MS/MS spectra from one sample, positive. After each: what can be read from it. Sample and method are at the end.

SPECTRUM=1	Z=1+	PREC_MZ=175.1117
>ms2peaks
175.1118=999 = precursor
147.1168=146 = C11H15+ (CO lost)
147.0805=638 = C10H11O+ (C2H4 lost)
146.0727=319 = C10H10O+•
133.0649=324 = C9H9O+ (C3H6 lost)
119.0858=576 = C9H11+ (C3H4O lost)
105.0703=342 = C8H9+ (C4H6O lost)
98.9847=198
91.0548=288 = C7H7+ (C5H8O lost)
57.0344=228 = C3H5O+ (C9H10 lost)
//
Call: The ion is C12H15O+. CE 27.5.

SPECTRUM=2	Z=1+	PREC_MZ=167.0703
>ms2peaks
167.0703=999 = precursor
152.0469=47 = C8H8O3+•
124.0523=63 = C7H8O2+•
123.0442=207 = C7H7O2+ (C2H4O lost)
121.0650=53 = C8H9O+ (CH2O2 lost)
106.0416=49 = C7H6O+•
93.0704=75 = C7H9+ (C2H2O3 lost)
91.0547=49 = C7H7+ (C2H4O3 lost)
79.0549=77 = C6H7+ (C3H4O3 lost)
78.0471=123 = C6H6+•
//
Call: The ion is C9H11O3+. CE 27.5.

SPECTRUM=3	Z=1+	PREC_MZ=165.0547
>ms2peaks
165.0548=999 = precursor
137.0598=189 = C8H9O2+ (CO lost)
133.0286=156 = C8H5O2+ (CH4O lost)
119.0193=151
109.0652=155 = C7H9O+ (C2O2 lost)
105.0340=166 = C7H5O+ (C2H4O2 lost)
95.0497=200 = C6H7O+ (C3H2O2 lost)
91.0549=230 = C7H7+ (C2H2O3 lost)
81.0706=110 = C6H9+ (C3O3 lost)
79.0549=231 = C6H7+ (C3H2O3 lost)
//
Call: The ion is C9H9O3+. CE 27.5.

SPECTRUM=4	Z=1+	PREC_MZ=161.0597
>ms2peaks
161.0597=173 = precursor
133.0648=509 = C9H9O+ (CO lost)
131.0493=51 = C9H7O+ (CH2O lost)
118.0416=171 = C8H6O+•
115.0545=268 = C9H7+ (CH2O2 lost)
105.0703=999 = C8H9+ (C2O2 lost)
103.0547=236 = C8H7+ (C2H2O2 lost)
95.0497=52 = C6H7O+ (C4H2O lost)
91.0548=60 = C7H7+ (C3H2O2 lost)
79.0549=197 = C6H7+ (C4H2O2 lost)
//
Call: The ion is C10H9O2+. CE 27.5.
Ranked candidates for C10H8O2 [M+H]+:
Viburtinal, Cc1cocc2c(C=O)ccc1-2, p=0.09
3-methyl-1-benzofuran-7-carbaldehyde, Cc1coc2c(C=O)cccc12, p=0.04
other, p=0.87

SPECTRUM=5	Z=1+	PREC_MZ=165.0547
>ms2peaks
165.0548=999 = precursor
137.0598=172 = C8H9O2+ (CO lost)
133.0286=196 = C8H5O2+ (CH4O lost)
122.0365=76 = C7H6O2+•
109.0653=101 = C7H9O+ (C2O2 lost)
105.0340=175 = C7H5O+ (C2H4O2 lost)
95.0497=177 = C6H7O+ (C3H2O2 lost)
91.0548=234 = C7H7+ (C2H2O3 lost)
79.0550=180 = C6H7+ (C3H2O3 lost)
53.0395=94 = C4H5+ (C5H4O3 lost)
//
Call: The ion is C9H9O3+. CE 27.5.

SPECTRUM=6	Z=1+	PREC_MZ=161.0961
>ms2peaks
161.0961=999 = precursor
146.0726=240 = C10H10O+•
143.0856=99 = C11H11+ (H2O lost)
133.1013=262 = C10H13+ (CO lost)
128.0622=69 = C10H8+•
121.0650=141 = C8H9O+ (C3H4 lost)
119.0858=121 = C9H11+ (C2H2O lost)
105.0703=408 = C8H9+ (C3H4O lost)
91.0548=77 = C7H7+ (C4H6O lost)
69.0343=77 = C4H5O+ (C7H8 lost)
//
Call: The ion is C11H13O+. CE 27.5.
Ranked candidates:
2,8-dimethyl-3,4-dihydro-2H-chromen-4-ol, Cc1cccc2c1OC(C)CC2O as [M+H-H2O]+, p=0.04
2,6-dimethyl-2H-chromene, Cc1ccc2c(c1)C=CC(C)O2 as [M+H]+, p=0.03
2,7-dimethyl-2H-chromene, Cc1ccc2c(c1)OC(C)C=C2 as [M+H]+, p=0.03
Cc1ccc2c(c1)C(O)C(C)CO2 as [M+H-H2O]+ (in silico), p=0.03
other, p=0.87

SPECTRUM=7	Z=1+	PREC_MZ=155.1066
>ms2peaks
137.0962=115 = C9H13O+ (H2O lost)
131.9744=101
109.1016=999 = C8H13+ (CH2O2 lost)
95.0861=176 = C7H11+ (C2H4O2 lost)
95.0497=118 = C6H7O+ (C3H8O lost)
81.0706=486 = C6H9+ (C3H6O2 lost)
72.9379=201
71.0499=115 = C4H7O+ (C5H8O lost)
67.0551=637 = C5H7+ (C4H8O2 lost)
55.0551=96 = C4H7+ (C5H8O2 lost)
//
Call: C9H15O2+; most likely C9H14O2 as [M+H]+. No structure assigned. CE 27.5.

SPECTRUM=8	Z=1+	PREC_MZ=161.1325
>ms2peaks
161.1327=201 = precursor
133.1013=172 = C10H13+ (C2H4 lost)
121.1016=32
120.0889=26
119.0859=999 = C9H11+ (C3H6 lost)
117.0704=25
105.0704=159 = C8H9+ (C4H8 lost)
91.0549=72 = C7H7+ (C5H10 lost)
69.0707=22
55.0551=65 = C4H7+ (C8H10 lost)
//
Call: The ion is C12H17+. CE 27.5.

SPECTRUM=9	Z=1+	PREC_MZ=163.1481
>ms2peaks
163.1482=331 = precursor
135.1169=253 = C10H15+ (C2H4 lost)
121.1014=999 = C9H13+ (C3H6 lost)
107.0859=922 = C8H11+ (C4H8 lost)
105.0703=222 = C8H9+ (C4H10 lost)
93.0704=362 = C7H9+ (C5H10 lost)
91.0548=190 = C7H7+ (C5H12 lost)
83.0862=146 = C6H11+ (C6H8 lost)
79.0549=202 = C6H7+ (C6H12 lost)
69.0707=373 = C5H9+ (C7H10 lost)
//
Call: The ion is C12H19+. CE 27.5.

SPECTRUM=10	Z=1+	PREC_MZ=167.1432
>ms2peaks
167.1430=391 = precursor
121.1015=260 = C9H13+ (C2H6O lost)
111.0808=344 = C7H11O+ (C4H8 lost)
109.1016=240 = C8H13+ (C3H6O lost)
107.0859=287 = C8H11+ (C3H8O lost)
93.0704=267 = C7H9+ (C4H10O lost)
83.0862=450 = C6H11+ (C5H8O lost)
83.0498=972 = C5H7O+ (C6H12 lost)
67.0551=234 = C5H7+ (C6H12O lost)
55.0551=999 = C4H7+ (C7H12O lost)
//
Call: C11H19O+; most likely C11H18O as [M+H]+. No structure assigned. CE 27.5.

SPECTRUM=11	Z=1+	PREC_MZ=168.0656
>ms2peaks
168.0647=90 = precursor
140.0706=474 = C7H10NO2+ (CO lost)
112.0760=185 = C6H10NO+ (C2O2 lost)
109.0764=43
97.0654=60 = C6H9O+ (C2HNO2 lost)
95.0497=86 = C6H7O+ (C2H3NO2 lost)
70.0659=161 = C4H8N+ (C4H2O3 lost)
69.0707=999 = C5H9+ (C3HNO3 lost)
67.0550=42 = C5H7+ (C3H3NO3 lost)
56.9656=41
//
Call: The ion is C8H10NO3+. CE 27.5.

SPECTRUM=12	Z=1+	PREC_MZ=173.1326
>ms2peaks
173.1326=999 = precursor
158.1092=354 = C12H14+•
145.1012=255 = C11H13+ (C2H4 lost)
144.0934=87 = C11H12+•
143.0856=242 = C11H11+ (C2H6 lost)
131.0857=507 = C10H11+ (C3H6 lost)
129.0701=90 = C10H9+ (C3H8 lost)
119.0859=144 = C9H11+ (C4H6 lost)
105.0703=95 = C8H9+ (C5H8 lost)
91.0549=95 = C7H7+ (C6H10 lost)
//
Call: The ion is C13H17+. CE 27.5.

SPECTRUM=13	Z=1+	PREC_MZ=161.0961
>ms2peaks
161.0961=926 = precursor
146.0726=197 = C10H10O+•
143.0856=192 = C11H11+ (H2O lost)
143.0493=304
133.1013=468 = C10H13+ (CO lost)
133.0650=250 = C9H9O+ (C2H4 lost)
128.0622=229 = C10H8+•
119.0858=428 = C9H11+ (C2H2O lost)
105.0703=999 = C8H9+ (C3H4O lost)
91.0548=450 = C7H7+ (C4H6O lost)
//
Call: The ion is C11H13O+. CE 27.5.

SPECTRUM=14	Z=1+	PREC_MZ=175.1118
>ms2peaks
175.1118=927 = precursor
157.1013=400 = C12H13+ (H2O lost)
147.1169=152 = C11H15+ (CO lost)
133.1012=430 = C10H13+ (C2H2O lost)
131.0856=526 = C10H11+ (C2H4O lost)
129.0700=386 = C10H9+ (C2H6O lost)
119.0858=480 = C9H11+ (C3H4O lost)
105.0703=496 = C8H9+ (C4H6O lost)
98.9847=252
91.0548=999 = C7H7+ (C5H8O lost)
//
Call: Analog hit: Dihydrojasmonic Acid | CCCCCC1C(=O)CCC1CC(=O)O | [M+H-2H2O]+ | delta -2.0157 | -H2. Ion formula C12H15O+. The formula is firmer than the structure. CE 27.5.

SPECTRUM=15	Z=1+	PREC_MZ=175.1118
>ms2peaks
175.1118=524 = precursor
157.1013=212 = C12H13+ (H2O lost)
147.1168=168 = C11H15+ (CO lost)
133.1012=999 = C10H13+ (C2H2O lost)
131.0857=140 = C10H11+ (C2H4O lost)
129.0701=214 = C10H9+ (C2H6O lost)
119.0858=504 = C9H11+ (C3H4O lost)
105.0703=333 = C8H9+ (C4H6O lost)
98.9847=197
91.0548=325 = C7H7+ (C5H8O lost)
//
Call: The ion is C12H15O+. CE 27.5.

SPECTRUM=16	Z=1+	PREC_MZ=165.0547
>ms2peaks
165.0547=999 = precursor
137.0598=168 = C8H9O2+ (CO lost)
133.0285=230 = C8H5O2+ (CH4O lost)
109.0652=97 = C7H9O+ (C2O2 lost)
105.0340=191 = C7H5O+ (C2H4O2 lost)
95.0497=182 = C6H7O+ (C3H2O2 lost)
94.0418=78 = C6H6O+•
91.0548=265 = C7H7+ (C2H2O3 lost)
79.0549=170 = C6H7+ (C3H2O3 lost)
53.0395=107 = C4H5+ (C5H4O3 lost)
//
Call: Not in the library, but it fragments like 5,7-Dimethoxyphthalide (COc1cc2c(c(OC)c1)C(=O)OC2) offset by -30.0106 = -CH2O. That gives C9H8O3 ([M+H]+). The scaffold is a hypothesis. CE 27.5.

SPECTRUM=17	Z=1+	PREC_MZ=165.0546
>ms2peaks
165.0548=999 = precursor
137.0598=184 = C8H9O2+ (CO lost)
133.0285=255 = C8H5O2+ (CH4O lost)
122.0365=103 = C7H6O2+•
109.0651=107 = C7H9O+ (C2O2 lost)
105.0340=229 = C7H5O+ (C2H4O2 lost)
95.0497=255 = C6H7O+ (C3H2O2 lost)
91.0548=328 = C7H7+ (C2H2O3 lost)
79.0549=213 = C6H7+ (C3H2O3 lost)
53.0395=133 = C4H5+ (C5H4O3 lost)
//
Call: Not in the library, but it fragments like 5,7-Dimethoxyphthalide (COc1cc2c(c(OC)c1)C(=O)OC2) offset by -30.0106 = -CH2O. Formula C9H8O3, [M+H]+. Treat the relationship as a lead only. CE 27.5.

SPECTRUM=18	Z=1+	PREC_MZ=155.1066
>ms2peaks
131.9744=369
113.9640=257
109.1016=450 = C8H13+ (CH2O2 lost)
95.0861=999 = C7H11+ (C2H4O2 lost)
85.0291=406 = C4H5O2+ (C5H10 lost)
72.9379=556
71.0863=599 = C5H11+ (C4H4O2 lost)
71.0499=349 = C4H7O+ (C5H8O lost)
67.0551=860 = C5H7+ (C4H8O2 lost)
55.0551=327 = C4H7+ (C5H8O2 lost)
//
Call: The ion is C9H15O2+. CE 27.5.
Ranked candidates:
5-pentyl-3H-furan-2-one, CCCCCC1=CCC(=O)O1 as [M+H]+, p=0.10
4-oxononanoic acid, CCCCCC(=O)CCC(=O)O as [M+H-H2O]+, p=0.06
other, p=0.84

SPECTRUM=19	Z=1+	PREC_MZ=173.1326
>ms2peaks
173.1326=999 = precursor
158.1091=310 = C12H14+•
145.1013=295 = C11H13+ (C2H4 lost)
143.0856=232 = C11H11+ (C2H6 lost)
131.0857=597 = C10H11+ (C3H6 lost)
129.0700=107 = C10H9+ (C3H8 lost)
119.0859=157 = C9H11+ (C4H6 lost)
111.0444=116
72.9379=110
55.0551=107 = C4H7+ (C9H10 lost)
//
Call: The ion is C13H17+. CE 27.5.

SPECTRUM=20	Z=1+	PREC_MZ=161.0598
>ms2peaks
161.0599=103 = precursor
133.0649=526 = C9H9O+ (CO lost)
131.0492=49 = C9H7O+ (CH2O lost)
118.0416=210 = C8H6O+•
115.0546=291 = C9H7+ (CH2O2 lost)
105.0703=999 = C8H9+ (C2O2 lost)
103.0547=255 = C8H7+ (C2H2O2 lost)
95.0498=50 = C6H7O+ (C4H2O lost)
79.0549=213 = C6H7+ (C4H2O2 lost)
55.0187=48 = C3H3O+ (C7H6O lost)
//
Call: The ion is C10H9O2+. CE 27.5.
Ranked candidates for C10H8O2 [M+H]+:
Viburtinal, Cc1cocc2c(C=O)ccc1-2, p=0.09
3-methyl-1-benzofuran-7-carbaldehyde, Cc1coc2c(C=O)cccc12, p=0.04
other, p=0.87

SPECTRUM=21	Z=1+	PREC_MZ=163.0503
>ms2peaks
163.0505=865 = precursor
146.0237=999
145.0397=89 = C8H5N2O+ (H2O lost)
135.0441=94
119.0495=105
117.0338=49
107.0496=212 = C7H7O+ (CN2O lost)
91.0548=84 = C7H7+ (CN2O2 lost)
90.0344=75 = C6H4N+ (C2H3NO2 lost)
89.0391=52 = C7H5+ (CH2N2O2 lost)
//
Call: The ion is C8H7N2O2+. CE 27.5.

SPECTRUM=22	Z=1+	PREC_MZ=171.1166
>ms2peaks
171.1168=646 = precursor
157.0966=47
156.0934=999 = C12H12+•
155.0854=57 = C12H11+ (CH4 lost)
143.0855=310 = C11H11+ (C2H4 lost)
142.0778=78
141.0698=178 = C11H9+ (C2H6 lost)
129.0702=75 = C10H9+ (C3H6 lost)
128.0621=114 = C10H8+•
105.0702=20
//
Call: The ion is C13H15+. CE 27.5.

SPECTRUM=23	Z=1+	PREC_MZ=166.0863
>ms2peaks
131.0492=26 = C9H7O+ (H2O + NH3 lost)
121.0845=30
120.0810=999 = C8H10N+ (CH2O2 lost)
107.0497=20 = C7H7O+ (C2H5NO lost)
103.0546=105 = C8H7+ (CH5NO2 lost)
93.0705=24 = C7H9+ (C2H3NO2 lost)
//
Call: C9H11NO2, seen as [M+H]+. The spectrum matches Phenylalanine, NC(Cc1ccccc1)C(=O)O (MSI level 2). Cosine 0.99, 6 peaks. CE 27.5.

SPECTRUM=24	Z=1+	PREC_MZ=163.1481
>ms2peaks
163.1482=284 = precursor
135.1169=222 = C10H15+ (C2H4 lost)
121.1014=999 = C9H13+ (C3H6 lost)
107.0859=826 = C8H11+ (C4H8 lost)
105.0703=167 = C8H9+ (C4H10 lost)
93.0705=257 = C7H9+ (C5H10 lost)
91.0548=127 = C7H7+ (C5H12 lost)
83.0862=160 = C6H11+ (C6H8 lost)
79.0549=141 = C6H7+ (C6H12 lost)
69.0707=281 = C5H9+ (C7H10 lost)
//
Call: The ion is C12H19+. CE 27.5.

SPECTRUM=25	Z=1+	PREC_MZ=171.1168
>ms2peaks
171.1169=714 = precursor
157.0968=41
156.0935=999 = C12H12+•
155.0855=63 = C12H11+ (CH4 lost)
143.0857=460 = C11H11+ (C2H4 lost)
142.0780=113 = C11H10+•
141.0699=192 = C11H9+ (C2H6 lost)
129.0702=144 = C10H9+ (C3H6 lost)
128.0623=166 = C10H8+•
91.0550=30
//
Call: The ion is C13H15+. CE 27.5.

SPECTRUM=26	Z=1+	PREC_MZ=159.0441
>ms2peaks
159.0441=346 = precursor
134.9966=32
132.0525=35
131.0493=784 = C9H7O+ (CO lost)
116.9862=58
104.0580=38
103.0547=999 = C8H7+ (C2O2 lost)
98.9759=81
95.0497=88
53.0395=38
//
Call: The ion is C10H7O2+. CE 27.5.
Ranked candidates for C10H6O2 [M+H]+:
1,4-Naphthoquinone, O=C1C=CC(=O)c2ccccc21, p=0.30
1,2-Naphthoquinone, O=C1C=Cc2ccccc2C1=O, p=0.21
3-methylideneindene-1,2-dione, C=C1C(=O)C(=O)c2ccccc21, p=0.03
other, p=0.46

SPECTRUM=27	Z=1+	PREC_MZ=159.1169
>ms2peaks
159.1169=999 = precursor
144.0934=237 = C11H12+•
131.0857=872 = C10H11+ (C2H4 lost)
130.0779=209 = C10H10+•
129.0700=187 = C10H9+ (C2H6 lost)
119.0858=106 = C9H11+ (C3H4 lost)
117.0702=336 = C9H9+ (C3H6 lost)
105.0703=225 = C8H9+ (C4H6 lost)
91.0548=173 = C7H7+ (C5H8 lost)
56.9656=167
//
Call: The ion is C12H15+. CE 27.5.

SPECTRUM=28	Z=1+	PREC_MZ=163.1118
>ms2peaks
163.1117=999 = precursor
145.1012=594 = C11H13+ (H2O lost)
131.0493=311
121.1014=515 = C9H13+ (C2H2O lost)
107.0860=584 = C8H11+ (C3H4O lost)
105.0703=379 = C8H9+ (C3H6O lost)
103.0547=398 = C8H7+ (C3H8O lost)
93.0704=464 = C7H9+ (C4H6O lost)
91.0548=359 = C7H7+ (C4H8O lost)
79.0549=284 = C6H7+ (C5H8O lost)
//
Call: The ion is C11H15O+. CE 27.5.

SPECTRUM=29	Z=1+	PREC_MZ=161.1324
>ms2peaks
161.1326=824 = precursor
133.1013=526 = C10H13+ (C2H4 lost)
131.0857=89 = C10H11+ (C2H6 lost)
119.0858=999 = C9H11+ (C3H6 lost)
105.0703=724 = C8H9+ (C4H8 lost)
93.0705=103 = C7H9+ (C5H8 lost)
91.0548=172 = C7H7+ (C5H10 lost)
81.0706=92 = C6H9+ (C6H8 lost)
69.0707=107 = C5H9+ (C7H8 lost)
55.0551=105 = C4H7+ (C8H10 lost)
//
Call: The ion is C12H17+. CE 27.5.

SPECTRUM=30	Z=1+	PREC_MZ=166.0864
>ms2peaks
166.0862=999 = precursor
137.0836=228 = C8H11NO+•
136.0758=111 = C8H10NO+ (CH2O lost)
121.0651=118 = C8H9O+ (CH3NO lost)
120.0810=485 = C8H10N+ (CH2O2 lost)
110.0968=139 = C7H12N+ (C2O2 lost)
110.0605=143 = C6H8NO+ (C3H4O lost)
108.0812=163 = C7H10N+ (C2H2O2 lost)
93.0704=192 = C7H9+ (C2H3NO2 lost)
91.0548=112 = C7H7+ (C2H5NO2 lost)
//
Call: C9H12NO2+; most likely C9H11NO2 as [M+H]+. No structure assigned. CE 27.5.
Ranked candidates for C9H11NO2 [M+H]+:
Phenylalanine, NC(Cc1ccccc1)C(=O)O, p=0.15
other, p=0.85

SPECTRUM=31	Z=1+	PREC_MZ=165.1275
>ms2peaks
165.1275=999 = precursor
123.0807=431 = C8H11O+ (C3H6 lost)
119.0858=462 = C9H11+ (C2H6O lost)
109.0652=433 = C7H9O+ (C4H8 lost)
107.0859=464 = C8H11+ (C3H6O lost)
95.0497=721 = C6H7O+ (C5H10 lost)
91.0548=423 = C7H7+ (C4H10O lost)
81.0706=374 = C6H9+ (C5H8O lost)
79.0549=322 = C6H7+ (C5H10O lost)
67.0551=370 = C5H7+ (C6H10O lost)
//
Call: The ion is C11H17O+. CE 27.5.

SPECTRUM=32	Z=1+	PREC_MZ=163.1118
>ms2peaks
163.1118=999 = precursor
145.1012=688 = C11H13+ (H2O lost)
135.0442=448
117.0702=513 = C9H9+ (C2H6O lost)
107.0859=693 = C8H11+ (C3H4O lost)
107.0496=435 = C7H7O+ (C4H8 lost)
105.0703=498 = C8H9+ (C3H6O lost)
93.0704=881 = C7H9+ (C4H6O lost)
91.0548=491 = C7H7+ (C4H8O lost)
79.0549=727 = C6H7+ (C5H8O lost)
//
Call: The ion is C11H15O+. CE 27.5.

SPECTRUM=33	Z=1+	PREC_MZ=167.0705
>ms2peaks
167.0704=999 = precursor
152.0468=60 = C8H8O3+•
151.0391=51 = C8H7O3+ (CH4 lost)
124.0524=84 = C7H8O2+•
123.0443=275 = C7H7O2+ (C2H4O lost)
106.0418=57 = C7H6O+•
95.0497=35 = C6H7O+ (C3H4O2 lost)
79.0549=59 = C6H7+ (C3H4O3 lost)
78.0472=159 = C6H6+•
69.0707=48 = C5H9+ (C4H2O3 lost)
//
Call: The ion is C9H11O3+. CE 27.5.
Ranked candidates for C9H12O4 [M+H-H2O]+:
COc1cc(CO)cc(OC)c1O, p=0.29
other, p=0.71

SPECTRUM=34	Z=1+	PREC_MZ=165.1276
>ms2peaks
165.1275=437 = precursor
137.0962=999 = C9H13O+ (C2H4 lost)
121.1015=238 = C9H13+ (C2H4O lost)
119.0192=233
109.0652=345 = C7H9O+ (C4H8 lost)
105.0340=231
95.0497=277 = C6H7O+ (C5H10 lost)
91.0548=338 = C7H7+ (C4H10O lost)
81.0705=261 = C6H9+ (C5H8O lost)
79.0549=302 = C6H7+ (C5H10O lost)
//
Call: The ion is C11H17O+. CE 27.5.

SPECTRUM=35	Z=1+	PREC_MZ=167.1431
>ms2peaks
149.1327=243 = C11H17+ (H2O lost)
121.1015=272 = C9H13+ (C2H6O lost)
107.0859=474 = C8H11+ (C3H8O lost)
95.0861=999 = C7H11+ (C4H8O lost)
93.0705=431 = C7H9+ (C4H10O lost)
81.0706=303 = C6H9+ (C5H10O lost)
79.0549=414 = C6H7+ (C5H12O lost)
71.0499=361 = C4H7O+ (C7H12 lost)
67.0551=341 = C5H7+ (C6H12O lost)
55.0551=217 = C4H7+ (C7H12O lost)
//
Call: C11H19O+; most likely C11H18O as [M+H]+. No structure assigned. CE 27.5.
Ranked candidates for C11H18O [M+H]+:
2-(4-methylcyclohex-3-en-1-yl)but-3-en-2-ol, C=CC(C)(O)C1CC=C(C)CC1, p=0.25
Nopol, CC1(C)C2CC=C(CCO)C1C2, p=0.05
other, p=0.70

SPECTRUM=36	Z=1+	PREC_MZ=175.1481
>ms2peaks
175.1481=861 = precursor
152.0594=398
143.0541=873
133.1012=800 = C10H13+ (C3H6 lost)
119.0858=999 = C9H11+ (C4H8 lost)
105.0703=574 = C8H9+ (C5H10 lost)
98.9846=646
91.0548=451 = C7H7+ (C6H12 lost)
81.0705=248 = C6H9+ (C7H10 lost)
56.9656=578
//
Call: The ion is C13H19+. CE 27.5.

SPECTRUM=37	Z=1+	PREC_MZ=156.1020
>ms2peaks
156.1020=881 = precursor
150.9689=527
138.0914=999 = C8H12NO+ (H2O lost)
132.9583=167
110.0968=134 = C7H12N+ (CH2O2 lost)
95.0860=109 = C7H11+ (CH3NO2 lost)
82.0658=115 = C5H8N+ (C3H6O2 lost)
72.9379=175
70.9586=197
70.0659=119 = C4H8N+ (C4H6O2 lost)
//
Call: The ion is C8H14NO2+. CE 27.5.

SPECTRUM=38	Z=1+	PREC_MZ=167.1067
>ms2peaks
167.1067=316 = precursor
149.0962=158 = C10H13O+ (H2O lost)
121.1014=999 = C9H13+ (CH2O2 lost)
105.0703=200 = C8H9+ (C2H6O2 lost)
95.0860=120 = C7H11+ (C3H4O2 lost)
93.0704=790 = C7H9+ (C3H6O2 lost)
91.0548=149 = C7H7+ (C3H8O2 lost)
81.0705=136 = C6H9+ (C4H6O2 lost)
79.0549=293 = C6H7+ (C4H8O2 lost)
69.0707=413 = C5H9+ (C5H6O2 lost)
//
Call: C10H15O2+; most likely C10H14O2 as [M+H]+. No structure assigned. CE 27.5.
Ranked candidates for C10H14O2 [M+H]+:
Nepetalactone, CC1=COC(=O)C2C(C)CCC12, p=0.08
3-propan-2-ylidene-5-prop-1-en-2-yloxolan-2-one, C=C(C)C1CC(=C(C)C)C(=O)O1, p=0.08
Mintlactone, CC1=C2CCC(C)CC2OC1=O, p=0.04
2,4-dimethyl-3-(2-methylprop-1-enyl)-2H-furan-5-one, CC(C)=CC1=C(C)C(=O)OC1C, p=0.04
other, p=0.76

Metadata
Species named by the depositors: Hydrangea macrophylla
Acquired on: Q Exactive
Title: Reference metabolome of Hydrangea macrophylla, several tissues, redundant spectra removed
